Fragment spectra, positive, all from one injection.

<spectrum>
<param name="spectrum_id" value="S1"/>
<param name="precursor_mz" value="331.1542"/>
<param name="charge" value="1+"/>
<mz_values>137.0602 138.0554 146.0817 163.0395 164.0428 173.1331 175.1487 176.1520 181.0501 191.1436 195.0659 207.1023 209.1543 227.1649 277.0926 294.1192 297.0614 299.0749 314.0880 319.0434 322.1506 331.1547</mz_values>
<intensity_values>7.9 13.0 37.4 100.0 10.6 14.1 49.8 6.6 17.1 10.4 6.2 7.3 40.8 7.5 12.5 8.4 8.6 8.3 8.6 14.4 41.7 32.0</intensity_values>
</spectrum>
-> Assigned ions: 175.1487 C13H19+, 163.0395 C9H7O3+. The ion is C19H23O5+.

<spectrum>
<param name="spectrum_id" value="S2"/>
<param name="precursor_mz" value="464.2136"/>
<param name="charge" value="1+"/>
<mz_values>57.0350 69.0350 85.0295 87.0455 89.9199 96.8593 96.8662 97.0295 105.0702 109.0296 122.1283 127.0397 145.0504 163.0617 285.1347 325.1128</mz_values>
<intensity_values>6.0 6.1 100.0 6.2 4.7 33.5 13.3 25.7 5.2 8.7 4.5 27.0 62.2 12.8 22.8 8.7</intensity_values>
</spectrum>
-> Peaks explained: 145.0504 C6H9O4+, 85.0295 C4H5O2+. C20H34NO11+; most likely C20H30O11 as [M+NH4]+. No structure assigned. Likely class: Organooxygen compounds.
Candidates for C20H30O11 [M+NH4]+, with the chance of each: OCC1OC(OCC2OC(OCCc3ccccc3)C(O)C(O)C2O)C(O)C(O)C1O: 0.13; Phenethyl sophoroside, OCC1OC(OC2C(OCCc3ccccc3)OC(CO)C(O)C2O)C(O)C(O)C1O: 0.07; none of these: 0.80

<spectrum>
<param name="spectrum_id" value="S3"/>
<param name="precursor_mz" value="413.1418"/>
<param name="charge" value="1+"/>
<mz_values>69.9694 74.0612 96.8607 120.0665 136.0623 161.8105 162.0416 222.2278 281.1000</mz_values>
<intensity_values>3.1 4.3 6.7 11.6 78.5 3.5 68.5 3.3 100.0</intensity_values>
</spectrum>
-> Peaks explained: 162.0416 C6H4N5O+, 136.0623 C5H6N5+, 120.0665 C4H10NO3+. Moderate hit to N6-Threonylcarbamoyladenosine, CC(O)C(NC(=O)Nc1ncnc2c1ncn2C1OC(CO)C(O)C1O)C(=O)O; C15H20N6O8 as [M+H]+. The formula is firmer than the structure.

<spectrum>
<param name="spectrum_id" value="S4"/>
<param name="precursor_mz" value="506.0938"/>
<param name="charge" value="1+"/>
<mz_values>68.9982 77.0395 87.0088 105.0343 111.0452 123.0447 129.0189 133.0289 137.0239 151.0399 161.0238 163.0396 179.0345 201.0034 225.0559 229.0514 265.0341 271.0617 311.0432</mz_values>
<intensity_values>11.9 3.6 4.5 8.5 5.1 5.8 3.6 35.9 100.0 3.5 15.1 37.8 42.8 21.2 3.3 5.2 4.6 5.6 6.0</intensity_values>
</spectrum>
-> Peaks explained: 179.0345 C9H7O4+, 163.0396 C9H7O3+, 137.0239 C7H5O3+, 133.0289 C8H5O2+. Ion C22H20NO13+; neutral C22H16O13, RDBE 15; structure open.

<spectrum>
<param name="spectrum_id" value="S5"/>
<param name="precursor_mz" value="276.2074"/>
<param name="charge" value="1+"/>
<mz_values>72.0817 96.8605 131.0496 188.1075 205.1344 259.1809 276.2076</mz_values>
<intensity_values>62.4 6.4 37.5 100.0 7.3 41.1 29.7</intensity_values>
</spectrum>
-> Main product ions: 188.1075 C12H14NO+, 72.0817 C4H10N+. Level 2: C16H25N3O | [M+H]+ | C(=O)(C=Cc1ccccc1)NCCCNCCCCN.

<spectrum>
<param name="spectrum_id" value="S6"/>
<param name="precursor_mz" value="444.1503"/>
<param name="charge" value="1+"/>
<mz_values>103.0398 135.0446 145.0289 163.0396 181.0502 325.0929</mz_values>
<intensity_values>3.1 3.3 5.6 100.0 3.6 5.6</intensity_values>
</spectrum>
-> C19H26NO11+; most likely C19H22O11 as [M+NH4]+. No structure assigned.

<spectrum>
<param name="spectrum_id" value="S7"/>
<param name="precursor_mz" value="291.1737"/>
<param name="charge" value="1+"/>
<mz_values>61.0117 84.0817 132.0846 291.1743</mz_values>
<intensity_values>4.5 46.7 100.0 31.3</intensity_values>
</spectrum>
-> Fragment formulas: 132.0846 C6H14NS+, 84.0817 C5H10N+, 61.0117 C2H5S+. C13H27N2O3S+; most likely C13H26N2O3S as [M+H]+. No structure assigned. Likely class: Carboxylic acids and derivatives.

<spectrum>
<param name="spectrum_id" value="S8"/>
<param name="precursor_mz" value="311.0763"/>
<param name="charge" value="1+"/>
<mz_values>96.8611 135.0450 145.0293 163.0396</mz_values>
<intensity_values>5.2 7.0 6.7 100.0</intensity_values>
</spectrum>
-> Peaks explained: 163.0396 C9H7O3+, 145.0293 C9H5O2+, 135.0450 C8H7O2+. Level 4: C14H14O8 | [M+H]+.

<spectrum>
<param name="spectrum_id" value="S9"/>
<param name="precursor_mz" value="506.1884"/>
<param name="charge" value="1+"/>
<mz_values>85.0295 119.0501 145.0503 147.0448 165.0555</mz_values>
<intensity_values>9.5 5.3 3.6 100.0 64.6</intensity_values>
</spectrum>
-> Fragments: 165.0555 C9H9O3+, 147.0448 C9H7O2+, 119.0501 C8H7O+, 85.0295 C4H5O2+. C21H32NO13+; most likely C21H28O13 as [M+NH4]+. No structure assigned. Likely class: Cinnamic acids and derivatives.
Candidates for C21H28O13 [M+NH4]+, with the chance of each: O=C(C=Cc1ccc(OC2OC(CO)C(O)C(O)C2O)cc1)OC1OC(CO)C(O)C(O)C1O (in silico): 0.20; none of these: 0.80

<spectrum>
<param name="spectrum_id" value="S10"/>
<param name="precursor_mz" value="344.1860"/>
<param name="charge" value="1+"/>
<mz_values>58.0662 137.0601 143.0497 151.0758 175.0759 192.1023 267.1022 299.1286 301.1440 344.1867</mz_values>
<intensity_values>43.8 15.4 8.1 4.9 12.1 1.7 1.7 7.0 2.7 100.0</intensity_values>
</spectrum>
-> Assigned ions: 137.0601 C8H9O2+, 58.0662 C3H8N+. [M]+ of C20H26NO4: Tembetarine, COc1ccc(CC2c3cc(O)c(OC)cc3CC[N+]2(C)C)cc1O, or an isomer much like it. Likely class: Isoquinolines and derivatives.
Candidates for C20H26NO4 [M]+, with the chance of each: Tembetarine, COc1ccc(CC2c3cc(O)c(OC)cc3CC[N+]2(C)C)cc1O: 0.09; COc1cc(CC2c3cc(O)c(OC)cc3CC[N+]2(C)C)ccc1O: 0.09; COc1ccc(CC2c3cc(OC)c(O)cc3CC[N+]2(C)C)cc1O: 0.03; none of these: 0.79

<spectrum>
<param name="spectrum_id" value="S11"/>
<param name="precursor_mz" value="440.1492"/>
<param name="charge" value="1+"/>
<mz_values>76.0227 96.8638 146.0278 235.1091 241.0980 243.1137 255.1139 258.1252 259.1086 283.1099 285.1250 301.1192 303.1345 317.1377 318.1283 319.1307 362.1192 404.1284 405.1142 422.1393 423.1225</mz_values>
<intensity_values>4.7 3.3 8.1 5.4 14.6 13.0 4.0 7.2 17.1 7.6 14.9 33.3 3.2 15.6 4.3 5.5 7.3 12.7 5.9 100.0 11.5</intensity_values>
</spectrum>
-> Main product ions: 422.1393 C19H24N3O6S+, 317.1377 C13H21N2O7+, 301.1192 C16H17N2O4+, 285.1250 C16H17N2O3+, 259.1086 C14H15N2O3+, 241.0980 C14H13N2O2+. C19H26N3O7S+; most likely C19H25N3O7S as [M+H]+. No structure assigned.

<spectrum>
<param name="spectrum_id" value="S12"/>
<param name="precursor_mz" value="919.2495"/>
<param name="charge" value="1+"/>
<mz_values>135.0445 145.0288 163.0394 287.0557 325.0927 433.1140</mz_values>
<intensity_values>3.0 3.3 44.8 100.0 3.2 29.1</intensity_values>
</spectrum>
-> Main product ions: 287.0557 C15H11O6+, 163.0394 C9H7O3+. The ion is C42H47O23+. Likely class: Flavonoids.

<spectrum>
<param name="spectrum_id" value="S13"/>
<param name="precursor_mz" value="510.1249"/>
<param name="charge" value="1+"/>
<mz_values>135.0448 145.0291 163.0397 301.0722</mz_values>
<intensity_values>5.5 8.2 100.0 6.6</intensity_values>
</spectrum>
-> Fragments: 163.0397 C9H7O3+, 145.0291 C9H5O2+. Ion formula probably C22H24NO13+.
Candidates for C22H20O13 [M+NH4]+, with the chance of each: O=C(C=Cc1ccc(O)c(O)c1)OC(C(=O)O)C(OC(=O)C(O)Cc1ccc(O)c(O)c1)C(=O)O: 0.18; O=C(C=Cc1ccc(O)c(O)c1)OC(OC(O)O)C(OC(=O)C=Cc1ccc(O)c(O)c1)C(=O)O: 0.07; none of these: 0.75

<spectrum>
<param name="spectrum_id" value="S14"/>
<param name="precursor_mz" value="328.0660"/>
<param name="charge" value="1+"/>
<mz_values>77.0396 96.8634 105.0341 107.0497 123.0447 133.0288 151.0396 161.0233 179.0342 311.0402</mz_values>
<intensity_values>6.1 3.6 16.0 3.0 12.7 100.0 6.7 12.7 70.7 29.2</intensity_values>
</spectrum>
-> Main product ions: 311.0402 C13H11O9+, 179.0342 C9H7O4+, 161.0233 C9H5O3+, 133.0288 C8H5O2+, 123.0447 C7H7O2+, 105.0341 C7H5O+. C13H14NO9+; most likely C13H10O9 as [M+NH4]+. No structure assigned.

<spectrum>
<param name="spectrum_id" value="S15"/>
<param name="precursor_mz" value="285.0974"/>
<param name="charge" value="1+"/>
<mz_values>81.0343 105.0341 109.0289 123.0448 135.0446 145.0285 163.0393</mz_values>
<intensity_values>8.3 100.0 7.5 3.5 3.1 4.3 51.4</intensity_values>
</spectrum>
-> Peaks explained: 163.0393 C9H7O3+, 105.0341 C7H5O+, 81.0343 C5H5O+. C13H17O7+; most likely C13H16O7 as [M+H]+. No structure assigned.
Candidates for C13H16O7 [M+H]+, with the chance of each: vacciniin, O=C(OCC1OC(O)C(O)C(O)C1O)c1ccccc1: 0.29; [(2S,3R,5S,6R)-2,3,4,5,6-pentahydroxycyclohexyl] benzoate, O=C(OC1C(O)C(O)C(O)C(O)C1O)c1ccccc1: 0.08; Benzoyl-beta-D-glucoside, O=C(OC1OC(CO)C(O)C(O)C1O)c1ccccc1: 0.07; 2,4,5-trihydroxy-6-(hydroxymethyl)oxan-3-yl benzoate, O=C(OC1C(O)OC(CO)C(O)C1O)c1ccccc1: 0.06; none of these: 0.50

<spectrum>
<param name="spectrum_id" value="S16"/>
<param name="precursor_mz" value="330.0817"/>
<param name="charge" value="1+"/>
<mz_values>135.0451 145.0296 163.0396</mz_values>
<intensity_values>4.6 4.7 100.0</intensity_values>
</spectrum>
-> Peaks explained: 163.0396 C9H7O3+, 145.0296 C9H5O2+, 135.0451 C8H7O2+. The ion is C13H16NO9+. Likely class: Cinnamic acids and derivatives.

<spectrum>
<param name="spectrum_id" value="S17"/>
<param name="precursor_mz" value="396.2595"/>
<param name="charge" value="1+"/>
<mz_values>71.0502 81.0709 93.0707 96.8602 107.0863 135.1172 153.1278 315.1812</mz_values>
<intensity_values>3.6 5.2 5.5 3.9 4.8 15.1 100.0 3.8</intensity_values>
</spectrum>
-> Assigned ions: 153.1278 C10H17O+, 135.1172 C10H15+, 93.0707 C7H9+, 81.0709 C6H9+. C18H38NO8+; most likely C18H34O8 as [M+NH4]+. No structure assigned.

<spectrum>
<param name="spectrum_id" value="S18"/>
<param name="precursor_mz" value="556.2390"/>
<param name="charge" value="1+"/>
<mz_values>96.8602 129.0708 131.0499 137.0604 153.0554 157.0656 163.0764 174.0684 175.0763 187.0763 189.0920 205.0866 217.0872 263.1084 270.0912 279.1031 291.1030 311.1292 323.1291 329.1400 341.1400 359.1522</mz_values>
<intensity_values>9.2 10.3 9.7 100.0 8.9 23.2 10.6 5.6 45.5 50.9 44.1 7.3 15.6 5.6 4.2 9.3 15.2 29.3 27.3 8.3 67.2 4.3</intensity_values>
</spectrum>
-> Fragments: 217.0872 C13H13O3+, 189.0920 C12H13O2+, 187.0763 C12H11O2+, 175.0763 C11H11O2+, 157.0656 C11H9O+, 137.0604 C8H9O2+. C26H34O12, [M+NH4]+, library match (level 2). SMILES COc1cc(C(O)C2COC(c3ccc(OC4OC(CO)C(O)C(O)C4O)c(OC)c3)C2CO)ccc1O Stereochemistry is not determined. (Lignan glycosides).

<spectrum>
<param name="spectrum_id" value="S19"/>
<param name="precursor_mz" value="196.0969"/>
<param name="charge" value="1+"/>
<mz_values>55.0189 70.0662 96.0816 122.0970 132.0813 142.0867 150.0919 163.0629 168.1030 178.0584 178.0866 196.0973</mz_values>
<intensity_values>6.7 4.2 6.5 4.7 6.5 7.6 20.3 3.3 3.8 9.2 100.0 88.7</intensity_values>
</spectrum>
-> Peaks explained: 178.0866 C10H12NO2+, 150.0919 C9H12NO+. The ion is C10H14NO3+.

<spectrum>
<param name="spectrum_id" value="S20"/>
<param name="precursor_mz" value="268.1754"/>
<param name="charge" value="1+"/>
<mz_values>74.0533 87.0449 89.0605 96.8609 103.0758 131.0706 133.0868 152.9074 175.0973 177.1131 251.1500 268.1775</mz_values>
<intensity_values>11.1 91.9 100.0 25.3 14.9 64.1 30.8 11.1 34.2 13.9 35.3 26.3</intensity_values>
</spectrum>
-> Fragments: 251.1500 C11H23O6+, 175.0973 C8H15O4+, 133.0868 C6H13O3+, 131.0706 C6H11O3+, 89.0605 C4H9O2+, 87.0449 C4H7O2+. C11H26NO6+; most likely C11H22O6 as [M+NH4]+. No structure assigned.
Candidates for C11H22O6 [M+NH4]+, with the chance of each: COCCOCCOCCOCCOCC=O: 0.22; methyl 3-[2-[2-(2-methoxyethoxy)ethoxy]ethoxy]propanoate, COCCOCCOCCOCCC(=O)OC: 0.14; none of these: 0.64
